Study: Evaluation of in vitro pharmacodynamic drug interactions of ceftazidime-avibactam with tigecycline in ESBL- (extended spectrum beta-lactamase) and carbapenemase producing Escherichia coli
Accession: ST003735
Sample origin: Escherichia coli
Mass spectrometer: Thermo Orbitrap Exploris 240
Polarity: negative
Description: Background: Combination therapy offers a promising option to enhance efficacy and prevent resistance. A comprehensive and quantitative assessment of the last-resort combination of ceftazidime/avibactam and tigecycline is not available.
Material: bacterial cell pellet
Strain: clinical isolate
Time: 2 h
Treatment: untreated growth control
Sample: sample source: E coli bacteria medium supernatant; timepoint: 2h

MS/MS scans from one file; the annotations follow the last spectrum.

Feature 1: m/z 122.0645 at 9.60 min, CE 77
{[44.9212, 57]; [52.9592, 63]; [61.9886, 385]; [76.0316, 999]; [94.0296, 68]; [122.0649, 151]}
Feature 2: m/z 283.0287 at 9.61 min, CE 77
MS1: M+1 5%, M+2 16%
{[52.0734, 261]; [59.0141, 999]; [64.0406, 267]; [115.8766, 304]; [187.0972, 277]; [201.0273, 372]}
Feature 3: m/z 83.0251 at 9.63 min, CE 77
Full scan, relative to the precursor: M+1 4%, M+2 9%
{[40.0068, 71]; [41.0146, 321]; [52.9598, 31]; [68.0017, 38] <C2N2O-•>; [83.0252, 999] <C3H3N2O- (precursor)>}
Feature 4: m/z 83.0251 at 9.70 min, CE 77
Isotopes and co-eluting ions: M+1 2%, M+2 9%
{[40.0067, 61]; [41.0145, 399]; [68.0018, 48] <C2N2O-•>; [76.8890, 39]; [83.0252, 999] <C3H3N2O- (precursor)>}
Feature 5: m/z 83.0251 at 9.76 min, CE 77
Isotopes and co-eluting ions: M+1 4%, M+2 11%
{[40.0069, 48]; [41.0146, 427]; [54.9365, 36]; [68.0017, 79] <C2N2O-•>; [83.0252, 999] <C3H3N2O- (precursor)>}
Feature 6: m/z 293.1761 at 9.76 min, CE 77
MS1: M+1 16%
{[194.0467, 118]; [215.9413, 124]; [220.1475, 527] <C14H20O2-•>; [221.1553, 999] <C14H21O2- loss of C3H4O2>; [236.1059, 498] <C13H16O4-•>}
Feature 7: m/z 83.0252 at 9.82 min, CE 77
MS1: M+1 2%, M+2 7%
{[40.0068, 93]; [41.0146, 367]; [41.9987, 50] <CNO- loss of C2H3N>; [68.0016, 71] <C2N2O-•>; [83.0252, 999] <C3H3N2O- (precursor)>}
Feature 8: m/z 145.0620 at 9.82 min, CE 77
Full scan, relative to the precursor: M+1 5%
{[41.9986, 730] <CNO- loss of C4H9NO2>; [77.0289, 265]; [95.0314, 211]; [109.0408, 508] <C5H5N2O- loss of 2 H2O>; [127.0517, 999] <C5H7N2O2- loss of H2O>; [128.0350, 301] <C5H6NO3- loss of NH3>; [132.9722, 185]; [145.0630, 968] <C5H9N2O3- (precursor)>}
Feature 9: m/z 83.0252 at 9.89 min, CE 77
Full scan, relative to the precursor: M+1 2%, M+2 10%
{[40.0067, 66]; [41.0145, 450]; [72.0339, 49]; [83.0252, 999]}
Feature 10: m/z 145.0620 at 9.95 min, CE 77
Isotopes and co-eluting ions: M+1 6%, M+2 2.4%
{[41.9986, 999] <CNO- loss of C4H9NO2>; [84.0457, 228] <C4H6NO- loss of CH3NO2>; [109.0413, 522] <C5H5N2O- loss of 2 H2O>; [127.0517, 992] <C5H7N2O2- loss of H2O>; [128.0358, 391] <C5H6NO3- loss of NH3>; [145.0626, 773] <C5H9N2O3- (precursor)>}
Feature 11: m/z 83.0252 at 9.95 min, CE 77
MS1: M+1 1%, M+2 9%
{[40.0067, 110]; [41.0146, 450]; [65.9783, 51]; [68.0019, 70] <C2N2O-•>; [77.0957, 65]; [83.0252, 999] <C3H3N2O- (precursor)>}
Feature 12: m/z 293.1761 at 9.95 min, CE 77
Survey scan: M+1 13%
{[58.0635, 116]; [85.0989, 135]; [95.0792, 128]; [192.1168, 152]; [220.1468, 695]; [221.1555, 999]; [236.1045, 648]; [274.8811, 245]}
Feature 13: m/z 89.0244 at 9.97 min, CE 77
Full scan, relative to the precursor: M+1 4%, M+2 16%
{[41.0035, 107] <C2HO- loss of CH4O2>; [43.0190, 509] <C2H3O- loss of CH2O2>; [89.0245, 999] <C3H5O3- (precursor)>}
Feature 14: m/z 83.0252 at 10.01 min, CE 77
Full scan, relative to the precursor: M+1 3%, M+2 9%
{[40.0068, 85]; [41.0145, 440]; [68.0020, 78] <C2N2O-•>; [83.0252, 999] <C3H3N2O- (precursor)>}
Feature 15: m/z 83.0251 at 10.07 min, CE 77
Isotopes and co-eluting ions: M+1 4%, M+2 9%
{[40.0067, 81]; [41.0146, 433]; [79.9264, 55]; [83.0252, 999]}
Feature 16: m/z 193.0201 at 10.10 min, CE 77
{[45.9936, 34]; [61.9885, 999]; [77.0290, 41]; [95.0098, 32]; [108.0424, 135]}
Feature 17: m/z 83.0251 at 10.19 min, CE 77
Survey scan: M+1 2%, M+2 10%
{[41.0145, 421]; [57.9529, 55]; [68.0019, 62] <C2N2O-•>; [83.0252, 999] <C3H3N2O- (precursor)>}
Feature 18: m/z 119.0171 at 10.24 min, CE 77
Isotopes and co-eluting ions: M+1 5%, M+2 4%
{[59.9674, 103]; [60.9753, 184] <CHOS- loss of C3H6O>; [68.0098, 70]; [76.9701, 768] <CHO2S- loss of C3H6>; [101.0072, 77] <C4H5OS- loss of H2O>; [119.0172, 999] <C4H7O2S- (precursor)>}
Feature 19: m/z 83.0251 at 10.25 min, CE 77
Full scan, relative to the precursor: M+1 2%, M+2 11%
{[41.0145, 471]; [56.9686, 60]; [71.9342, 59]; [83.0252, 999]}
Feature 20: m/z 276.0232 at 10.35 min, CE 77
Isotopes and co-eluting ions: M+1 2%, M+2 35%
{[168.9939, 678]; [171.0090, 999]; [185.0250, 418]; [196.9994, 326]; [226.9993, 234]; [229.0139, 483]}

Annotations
1 (122.0645): Unknown.
2 (283.0287): Unknown.
3 (83.0251): Likely formula C3H4N2O ([M-H]-, ion C3H3N2O-).
Ranked candidates for C3H4N2O [M-H]-: 0.43 N-cyanoacetamide, CC(=O)NC#N; 0.57 something else
4 (83.0251): Likely formula C3H4N2O ([M-H]-, ion C3H3N2O-). Confidence 0.99.
Ranked candidates for C3H4N2O [M-H]-: 0.43 N-cyanoacetamide, CC(=O)NC#N; 0.57 something else
5 (83.0251): Likely formula C3H4N2O ([M-H]-, ion C3H3N2O-).
Ranked candidates for C3H4N2O [M-H]-: 0.43 N-cyanoacetamide, CC(=O)NC#N; 0.57 something else
6 (293.1761): The ion is C17H25O4-. Class: Prenol lipids.
7 (83.0252): Likely formula C3H4N2O ([M-H]-, ion C3H3N2O-). Confidence 0.99.
Ranked candidates for C3H4N2O [M-H]-: 0.43 N-cyanoacetamide, CC(=O)NC#N; 0.57 something else
8 (145.0620): The ion is C5H9N2O3-. Class: Carboxylic acids and derivatives. Confidence 1.00.
9 (83.0252): The ion is C3H3N2O-. Confidence 1.00.
10 (145.0620): Formula C5H10N2O3, ion [M-H]-. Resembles Glutamine (O=C(O)C(N)CCC(N)=O) but not peak for peak; possibly an isomer. Could also be Ala-gly (CC(N)C(=O)NCC(=O)O). Compound class: Organic acids and derivatives > Carboxylic acids and derivatives.
11 (83.0252): Likely formula C3H4N2O ([M-H]-, ion C3H3N2O-).
Ranked candidates for C3H4N2O [M-H]-: 0.43 N-cyanoacetamide, CC(=O)NC#N; 0.57 something else
12 (293.1761): Not annotated.
13 (89.0244): The ion is C3H5O3-. Confidence 1.00.
14 (83.0252): Likely formula C3H4N2O ([M-H]-, ion C3H3N2O-). Confidence 0.99.
Ranked candidates for C3H4N2O [M-H]-: 0.43 N-cyanoacetamide, CC(=O)NC#N; 0.57 something else
15 (83.0251): The ion is C3H3N2O-.
16 (193.0201): Unassigned.
17 (83.0251): Likely formula C3H4N2O ([M-H]-, ion C3H3N2O-).
Ranked candidates for C3H4N2O [M-H]-: 0.11 N-cyanoacetamide, CC(=O)NC#N; 0.89 something else
18 (119.0171): Tentative composition C4H7O2S-. Class: Sulfonyls.
19 (83.0251): Likely formula C3H4N2O ([M-H]-, ion C3H3N2O-). Confidence 0.94.
Ranked candidates for C3H4N2O [M-H]-: 0.30 N-cyanoacetamide, CC(=O)NC#N; 0.70 something else
20 (276.0232): No annotation.
